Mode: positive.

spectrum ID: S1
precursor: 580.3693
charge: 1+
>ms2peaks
70.0650 (I=336) <C4H8N+>; 143.0812 (I=338) <C6H11N2O2+>; 194.1172 (I=1000) <C11H16NO2+>; 211.1436 (I=680) <C11H19N2O2+>; 212.1277 (I=763) <C11H18NO3+>
325.2112 (I=436) <C17H29N2O4+>; 439.2903 (I=737) <C22H39N4O5+>; 467.2852 (I=381) <C23H39N4O6+>; 552.3748 (I=671) <C28H50N5O6+ loss of CO>; 580.3688 (I=763) <C29H50N5O7+ precursor>
Result: The ion is C29H50N5O7+. Likely class: Peptidomimetics. Elutes at 5.0 min.

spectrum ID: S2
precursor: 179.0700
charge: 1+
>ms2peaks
56.9650 (I=64); 57.0337 (I=77) <C3H5O+>; 95.0490 (I=296) <C6H7O+ loss of C4H4O2>; 105.0697 (I=208) <C8H9+ loss of C2H2O3>; 119.0490 (I=111) <C8H7O+ loss of C2H4O2>
133.0646 (I=275) <C9H9O+ loss of CH2O2>; 137.0595 (I=77) <C8H9O2+ loss of C2H2O>; 151.0751 (I=74) <C9H11O2+ loss of CO>; 161.0594 (I=437) <C10H9O2+ loss of H2O>; 179.0701 (I=1000) <C10H11O3+ precursor>
Result: C10H11O3+; most likely C10H10O3 as [M+H]+. No structure assigned. Elutes at 5.1 min.

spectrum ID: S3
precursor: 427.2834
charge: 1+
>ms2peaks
85.0646 (I=540) <C5H9O+>; 113.0595 (I=425) <C6H9O2+>; 229.1582 (I=605) <C16H21O+>; 267.1738 (I=737) <C19H23O+>; 297.2206 (I=412) <C21H29O+>
351.2308 (I=312) <C24H31O2+ loss of C3H8O2>; 391.2620 (I=492) <C27H35O2+ loss of 2 H2O>; 409.2721 (I=976) <C27H37O3+ loss of H2O>; 410.2757 (I=169); 427.2817 (I=1000) <C27H39O4+ precursor>
Result: The ion is C27H39O4+. Likely class: Steroids and steroid derivatives. Elutes at 5.2 min.

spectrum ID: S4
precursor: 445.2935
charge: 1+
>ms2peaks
85.0646 (I=381) <C5H9O+>; 113.0595 (I=366) <C6H9O2+>; 267.1738 (I=590) <C19H23O+>; 297.2206 (I=422) <C21H29O+>; 351.2311 (I=237) <C24H31O2+ loss of C3H10O3>
391.2623 (I=255) <C27H35O2+ loss of 3 H2O>; 409.2725 (I=791) <C27H37O3+ loss of 2 H2O>; 410.2762 (I=156); 427.2831 (I=537) <C27H39O4+ loss of H2O>; 445.2938 (I=1000) <C27H41O5+ precursor>
Result: The ion is C27H41O5+. Elutes at 5.3 min.

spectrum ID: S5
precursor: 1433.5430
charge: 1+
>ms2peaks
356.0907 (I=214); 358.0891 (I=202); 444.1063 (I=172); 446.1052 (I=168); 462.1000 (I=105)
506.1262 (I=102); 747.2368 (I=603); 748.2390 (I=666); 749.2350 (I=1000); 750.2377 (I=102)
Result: Unknown. Elutes at 5.4 min.

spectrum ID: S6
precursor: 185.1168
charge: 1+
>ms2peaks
67.0542 (I=240) <C5H7+>; 79.0541 (I=138) <C6H7+>; 81.0697 (I=872) <C6H9+>; 93.0697 (I=192) <C7H9+ loss of C3H8O3>; 121.1010 (I=1000) <C9H13+ loss of CH2O2 + H2O>
123.1166 (I=311) <C9H15+ loss of CH2O3>; 125.0594 (I=122) <C7H9O2+ loss of C3H8O>; 149.0958 (I=221) <C10H13O+ loss of 2 H2O>; 167.1063 (I=727) <C10H15O2+ loss of H2O>; 185.1169 (I=941) <C10H17O3+ precursor>
Result: C10H17O3+; most likely C10H16O3 as [M+H]+. No structure assigned. Elutes at 5.2 min.

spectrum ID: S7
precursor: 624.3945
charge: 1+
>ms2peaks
58.0653 (I=348) <C3H8N+>; 100.1119 (I=391) <C6H14N+>; 114.0547 (I=210) <C5H8NO2+>; 157.0968 (I=410) <C7H13N2O2+>; 194.1172 (I=760) <C11H16NO2+>
212.1277 (I=207) <C11H18NO3+>; 412.2430 (I=223) <C20H34N3O6+>; 453.3063 (I=231) <C23H41N4O5+>; 497.2959 (I=404) <C24H41N4O7+>; 624.3946 (I=1000) <C31H54N5O8+ precursor>
Result: The ion is C31H54N5O8+. Likely class: Peptidomimetics. Elutes at 5.1 min.

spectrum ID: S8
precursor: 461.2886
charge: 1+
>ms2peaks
67.0542 (I=208) <C5H7+>; 85.0646 (I=813) <C5H9O+>; 95.0489 (I=215) <C6H7O+>; 113.0594 (I=868) <C6H9O2+>; 283.1686 (I=647) <C19H23O2+>
385.2361 (I=387) <C24H33O4+ loss of C3H8O2>; 407.2567 (I=224) <C27H35O3+ loss of 3 H2O>; 425.2672 (I=399) <C27H37O4+ loss of 2 H2O>; 443.2778 (I=1000) <C27H39O5+ loss of H2O>; 461.2885 (I=286) <C27H41O6+ precursor>
Result: The ion is C27H41O6+. Elutes at 5.2 min.

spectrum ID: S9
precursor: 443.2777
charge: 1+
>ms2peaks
85.0646 (I=197) <C5H9O+>; 113.0595 (I=172) <C6H9O2+>; 217.1583 (I=156) <C15H21O+>; 265.1582 (I=280) <C19H21O+>; 311.1998 (I=248) <C21H27O2+>
389.2464 (I=171) <C27H33O2+ loss of 3 H2O>; 407.2571 (I=1000) <C27H35O3+ loss of 2 H2O>; 408.2605 (I=168); 425.2674 (I=538) <C27H37O4+ loss of H2O>; 443.2778 (I=855) <C27H39O5+ precursor>
Result: The ion is C27H39O5+. Elutes at 5.5 min.

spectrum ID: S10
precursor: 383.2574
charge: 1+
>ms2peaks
81.0698 (I=132) <C6H9+>; 93.0697 (I=144) <C7H9+>; 95.0854 (I=148) <C7H11+>; 107.0854 (I=222) <C8H11+>; 121.1010 (I=180) <C9H13+>
135.1166 (I=157) <C10H15+>; 149.1322 (I=368) <C11H17+>; 189.1635 (I=175) <C14H21+>; 365.2467 (I=230) <C25H33O2+ loss of H2O>; 383.2574 (I=1000) <C25H35O3+ precursor>
Result: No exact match. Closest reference: terpestacin, CC1=CCC2(C)C(=O)C(O)=C(C(C)CO)C2CC=C(C)C(O)CCC(C)=CCC1 ([M+H-H2O]+ 385.2737), shifted by -2.0157 (-H2). 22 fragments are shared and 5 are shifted. That gives C25H35O3+. Treat the relationship as a lead only. Elutes at 5.0 min.

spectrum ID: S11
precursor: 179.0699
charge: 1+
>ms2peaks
57.0337 (I=119) <C3H5O+>; 95.0490 (I=293) <C6H7O+ loss of C4H4O2>; 105.0697 (I=184) <C8H9+ loss of C2H2O3>; 119.0490 (I=110) <C8H7O+ loss of C2H4O2>; 120.0443 (I=63)
133.0646 (I=249) <C9H9O+ loss of CH2O2>; 137.0594 (I=73) <C8H9O2+ loss of C2H2O>; 151.0751 (I=84) <C9H11O2+ loss of CO>; 161.0594 (I=409) <C10H9O2+ loss of H2O>; 179.0700 (I=1000) <C10H11O3+ precursor>
Result: C10H11O3+; most likely C10H10O3 as [M+H]+. No structure assigned. Elutes at 5.2 min.

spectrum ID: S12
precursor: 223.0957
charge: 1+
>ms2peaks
111.0438 (I=138) <C6H7O2+>; 145.0646 (I=44) <C10H9O+ loss of C2H6O3>; 149.0230 (I=1000) <C8H5O3+ loss of C4H10O>; 150.0263 (I=39); 159.9687 (I=39)
177.0543 (I=380) <C10H9O3+ loss of C2H6O>; 181.0855 (I=387) <C10H13O3+ loss of C2H2O>; 183.1012 (I=171); 205.0855 (I=57) <C12H13O3+ loss of H2O>; 223.0959 (I=379) <C12H15O4+ precursor>
Result: The ion is C12H15O4+. Elutes at 5.2 min.

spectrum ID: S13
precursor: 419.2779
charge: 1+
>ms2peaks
81.0697 (I=507) <C6H9+>; 93.0697 (I=399) <C7H9+>; 95.0854 (I=420) <C7H11+>; 107.0853 (I=409) <C8H11+>; 121.1010 (I=522) <C9H13+>
133.1010 (I=574) <C10H13+>; 135.1166 (I=914) <C10H15+>; 189.1634 (I=1000) <C14H21+>; 383.2573 (I=483) <C25H35O3+ loss of 2 H2O>; 401.2676 (I=554) <C25H37O4+ loss of H2O>
Result: C25H39O5+; most likely C25H38O5 as [M+H]+. No structure assigned. Elutes at 5.2 min.

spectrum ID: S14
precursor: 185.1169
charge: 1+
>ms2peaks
67.0542 (I=246) <C5H7+>; 79.0541 (I=134) <C6H7+>; 81.0697 (I=940) <C6H9+>; 93.0697 (I=180) <C7H9+ loss of C3H8O3>; 121.1010 (I=1000) <C9H13+ loss of CH2O2 + H2O>
123.1166 (I=317) <C9H15+ loss of CH2O3>; 125.0595 (I=138) <C7H9O2+ loss of C3H8O>; 149.0958 (I=225) <C10H13O+ loss of 2 H2O>; 167.1063 (I=706) <C10H15O2+ loss of H2O>; 185.1169 (I=932) <C10H17O3+ precursor>
Result: C10H17O3+; most likely C10H16O3 as [M+H]+. No structure assigned. Elutes at 5.4 min.

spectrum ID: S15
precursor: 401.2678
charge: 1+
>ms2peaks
81.0697 (I=357) <C6H9+>; 93.0697 (I=351) <C7H9+>; 95.0853 (I=388) <C7H11+>; 107.0854 (I=351) <C8H11+>; 121.1010 (I=419) <C9H13+>
161.1322 (I=342) <C12H17+>; 189.1634 (I=471) <C14H21+>; 365.2467 (I=379) <C25H33O2+ loss of 2 H2O>; 383.2572 (I=732) <C25H35O3+ loss of H2O>; 401.2677 (I=1000) <C25H37O4+ precursor>
Result: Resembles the [M+H-H2O]+ spectrum of terpestacin (CC1=CCC2(C)C(=O)C(O)=C(C(C)CO)C2CC=C(C)C(O)CCC(C)=CCC1, m/z 385.2737); the precursor differs by +O. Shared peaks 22, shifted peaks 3. Ion formula C25H37O4+. The link is tentative. Possibly an in-source product of S13. Elutes at 5.2 min.

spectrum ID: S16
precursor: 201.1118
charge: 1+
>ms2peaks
79.0541 (I=387) <C6H7+>; 93.0697 (I=328) <C7H9+>; 109.1010 (I=170) <C8H13+ loss of C2H4O4>; 119.0853 (I=275) <C9H11+ loss of CH6O4>; 121.1009 (I=303) <C9H13+ loss of CH4O4>
137.0958 (I=296) <C9H13O+ loss of CH2O2 + H2O>; 147.0801 (I=291) <C10H11O+ loss of 3 H2O>; 165.0907 (I=1000) <C10H13O2+ loss of 2 H2O>; 183.1013 (I=692) <C10H15O3+ loss of H2O>; 201.1117 (I=855) <C10H17O4+ precursor>
Result: C10H17O4+; most likely C10H16O4 as [M+H]+. No structure assigned. Elutes at 5.4 min.

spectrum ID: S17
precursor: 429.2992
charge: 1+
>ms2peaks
85.0646 (I=126) <C5H9O+>; 163.0387 (I=162) <C9H7O3+>; 214.1070 (I=190); 251.1790 (I=632) <C19H23+>; 269.1896 (I=1000) <C19H25O+>
270.1933 (I=161); 393.2774 (I=172) <C27H37O2+ loss of 2 H2O>; 411.2881 (I=709) <C27H39O3+ loss of H2O>; 412.2887 (I=202); 429.2982 (I=394) <C27H41O4+ precursor>
Result: The ion is C27H41O4+. Elutes at 5.4 min.

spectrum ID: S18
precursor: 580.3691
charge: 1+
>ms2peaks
86.0963 (I=268) <C5H12N+>; 100.1119 (I=259) <C6H14N+>; 114.0548 (I=383) <C5H8NO2+>; 143.0813 (I=227) <C6H11N2O2+>; 194.1172 (I=1000) <C11H16NO2+>
425.2749 (I=354) <C21H37N4O5+>; 439.2904 (I=485) <C22H39N4O5+>; 467.2849 (I=358) <C23H39N4O6+>; 552.3749 (I=342) <C28H50N5O6+ loss of CO>; 580.3689 (I=614) <C29H50N5O7+ precursor>
Result: The ion is C29H50N5O7+. Likely class: Peptidomimetics. Elutes at 5.4 min.

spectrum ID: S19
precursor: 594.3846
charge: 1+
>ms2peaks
58.0653 (I=190) <C3H8N+>; 100.1118 (I=174) <C6H14N+>; 157.0968 (I=280) <C7H13N2O2+>; 194.1171 (I=1000) <C11H16NO2+>; 212.1276 (I=184) <C11H18NO3+>
368.2540 (I=151) <C19H34N3O4+>; 453.3058 (I=502) <C23H41N4O5+>; 481.2995 (I=374) <C24H41N4O6+>; 566.3894 (I=322) <C29H52N5O6+ loss of CO>; 594.3844 (I=460) <C30H52N5O7+ precursor>
Result: The ion is C30H52N5O7+. Likely class: Peptidomimetics. Elutes at 5.4 min.

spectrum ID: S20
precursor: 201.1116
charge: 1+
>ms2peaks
79.0541 (I=368) <C6H7+>; 93.0697 (I=333) <C7H9+>; 109.1010 (I=173) <C8H13+ loss of C2H4O4>; 119.0854 (I=288) <C9H11+ loss of CH6O4>; 121.1010 (I=281) <C9H13+ loss of CH4O4>
137.0959 (I=297) <C9H13O+ loss of CH2O2 + H2O>; 147.0802 (I=283) <C10H11O+ loss of 3 H2O>; 165.0907 (I=1000) <C10H13O2+ loss of 2 H2O>; 183.1014 (I=679) <C10H15O3+ loss of H2O>; 201.1118 (I=842) <C10H17O4+ precursor>
Result: C10H17O4+; most likely C10H16O4 as [M+H]+. No structure assigned. Elutes at 5.2 min.

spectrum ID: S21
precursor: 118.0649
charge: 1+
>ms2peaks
53.0389 (I=113) <C4H5+ loss of C4H3N>; 58.0654 (I=40); 59.0730 (I=46); 60.0445 (I=235); 70.0234 (I=50)
72.0807 (I=178); 91.0541 (I=967) <C7H7+ loss of HCN>; 95.0489 (I=288); 105.0444 (I=45); 118.0649 (I=1000) <C8H8N+ precursor>
Result: The ion is C8H8N+. Elutes at 5.1 min.

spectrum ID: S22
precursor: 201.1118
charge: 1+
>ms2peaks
79.0541 (I=357) <C6H7+>; 93.0697 (I=328) <C7H9+>; 109.1010 (I=169) <C8H13+ loss of C2H4O4>; 119.0854 (I=270) <C9H11+ loss of CH6O4>; 121.1010 (I=274) <C9H13+ loss of CH4O4>
137.0959 (I=292) <C9H13O+ loss of CH2O2 + H2O>; 147.0802 (I=275) <C10H11O+ loss of 3 H2O>; 165.0907 (I=1000) <C10H13O2+ loss of 2 H2O>; 183.1014 (I=680) <C10H15O3+ loss of H2O>; 201.1118 (I=810) <C10H17O4+ precursor>
Result: C10H17O4+; most likely C10H16O4 as [M+H]+. No structure assigned. Elutes at 5.0 min.

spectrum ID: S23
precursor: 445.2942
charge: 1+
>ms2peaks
85.0647 (I=256) <C5H9O+>; 113.0595 (I=247) <C6H9O2+>; 143.0853 (I=134) <C11H11+>; 267.1739 (I=537) <C19H23O+>; 285.1843 (I=1000) <C19H25O2+>
297.2206 (I=138) <C21H29O+>; 391.2623 (I=135) <C27H35O2+ loss of 3 H2O>; 409.2726 (I=553) <C27H37O3+ loss of 2 H2O>; 427.2831 (I=585) <C27H39O4+ loss of H2O>; 445.2936 (I=609) <C27H41O5+ precursor>
Result: The ion is C27H41O5+. Elutes at 5.4 min.

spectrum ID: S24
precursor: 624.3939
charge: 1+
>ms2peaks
58.0653 (I=681) <C3H8N+>; 100.1119 (I=479) <C6H14N+>; 114.0548 (I=775) <C5H8NO2+>; 157.0968 (I=597) <C7H13N2O2+>; 175.1074 (I=428) <C7H15N2O3+>
194.1172 (I=964) <C11H16NO2+>; 210.1121 (I=551) <C11H16NO3+>; 469.3009 (I=562) <C23H41N4O6+>; 497.2960 (I=671) <C24H41N4O7+>; 624.3953 (I=1000) <C31H54N5O8+ precursor>
Result: C31H54N5O8+; most likely C31H53N5O8 as [M+H]+. No structure assigned. Elutes at 5.2 min.

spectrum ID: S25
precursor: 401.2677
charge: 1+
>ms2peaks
81.0698 (I=433) <C6H9+>; 93.0697 (I=365) <C7H9+>; 95.0854 (I=653) <C7H11+>; 107.0853 (I=463) <C8H11+>; 109.1010 (I=372) <C8H13+>
121.1010 (I=393) <C9H13+>; 149.1322 (I=330) <C11H17+>; 365.2464 (I=303) <C25H33O2+ loss of 2 H2O>; 383.2571 (I=546) <C25H35O3+ loss of H2O>; 401.2679 (I=1000) <C25H37O4+ precursor>
Result: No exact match. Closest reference: terpestacin, CC1=CCC2(C)C(=O)C(=O)C(=C(C)CO)C2CCC(C)C(O)CCC(C)=CCC1 ([M+H]+ 403.2843), shifted by -2.0157 (-H2). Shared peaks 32, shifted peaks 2. Likely C25H36O4, observed as [M+H]+. Probably two fewer hydrogens (one more ring or double bond); the site is not known. The link is tentative. Elutes at 5.0 min.

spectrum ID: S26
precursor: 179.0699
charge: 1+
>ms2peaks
57.0337 (I=77) <C3H5O+>; 95.0490 (I=272) <C6H7O+ loss of C4H4O2>; 105.0697 (I=177) <C8H9+ loss of C2H2O3>; 119.0490 (I=113) <C8H7O+ loss of C2H4O2>; 120.0443 (I=58)
133.0646 (I=263) <C9H9O+ loss of CH2O2>; 137.0595 (I=80) <C8H9O2+ loss of C2H2O>; 151.0751 (I=67) <C9H11O2+ loss of CO>; 161.0594 (I=414) <C10H9O2+ loss of H2O>; 179.0700 (I=1000) <C10H11O3+ precursor>
Result: C10H11O3+; most likely C10H10O3 as [M+H]+. No structure assigned. Elutes at 5.5 min.

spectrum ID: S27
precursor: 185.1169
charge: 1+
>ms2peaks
67.0542 (I=238) <C5H7+>; 79.0541 (I=137) <C6H7+>; 81.0697 (I=893) <C6H9+>; 93.0697 (I=176) <C7H9+ loss of C3H8O3>; 121.1009 (I=1000) <C9H13+ loss of CH2O2 + H2O>
123.1165 (I=307) <C9H15+ loss of CH2O3>; 125.0594 (I=132) <C7H9O2+ loss of C3H8O>; 149.0958 (I=228) <C10H13O+ loss of 2 H2O>; 167.1063 (I=699) <C10H15O2+ loss of H2O>; 185.1169 (I=916) <C10H17O3+ precursor>
Result: C10H17O3+; most likely C10H16O3 as [M+H]+. No structure assigned. Elutes at 5.0 min.

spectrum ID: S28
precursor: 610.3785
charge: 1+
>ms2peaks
100.1119 (I=1000) <C6H14N+>; 194.1172 (I=576) <C11H16NO2+>; 212.1278 (I=195) <C11H18NO3+>; 352.1859 (I=267) <C17H26N3O5+>; 368.2537 (I=184) <C19H34N3O4+>
455.2851 (I=410) <C22H39N4O6+>; 465.2693 (I=503) <C23H37N4O6+>; 483.2798 (I=239) <C23H39N4O7+>; 582.3847 (I=335) <C29H52N5O7+ loss of CO>; 610.3785 (I=586) <C30H52N5O8+ precursor>
Result: C30H52N5O8+; most likely C30H51N5O8 as [M+H]+. No structure assigned. Likely class: Peptidomimetics. Elutes at 5.4 min.

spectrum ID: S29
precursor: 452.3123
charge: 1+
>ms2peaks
58.0652 (I=407) <C3H8N+>; 70.0650 (I=297) <C4H8N+>; 126.1274 (I=161) <C8H16N+>; 157.0967 (I=355) <C7H13N2O2+>; 166.1221 (I=198) <C10H16NO+>
175.1072 (I=125) <C7H15N2O3+>; 184.1327 (I=87) <C10H18NO2+>; 194.1170 (I=1000) <C11H16NO2+>; 212.1275 (I=110) <C11H18NO3+>; 368.2539 (I=121) <C19H34N3O4+ loss of C5H8O>
Result: C24H42N3O5+; most likely C24H41N3O5 as [M+H]+. No structure assigned. Likely class: Peptidomimetics. Elutes at 5.5 min.

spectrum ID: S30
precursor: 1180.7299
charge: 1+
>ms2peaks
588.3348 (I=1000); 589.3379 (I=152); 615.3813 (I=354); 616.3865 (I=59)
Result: No confident match or formula. Elutes at 5.0 min.

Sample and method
Species: Alternaria
MS platform: Q Exactive
Sample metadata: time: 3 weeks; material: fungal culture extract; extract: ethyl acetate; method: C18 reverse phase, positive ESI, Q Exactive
Data set: Chemical and Genetic Fungal Diversity
Tags: LCMS, ALTERNARIA
Accession: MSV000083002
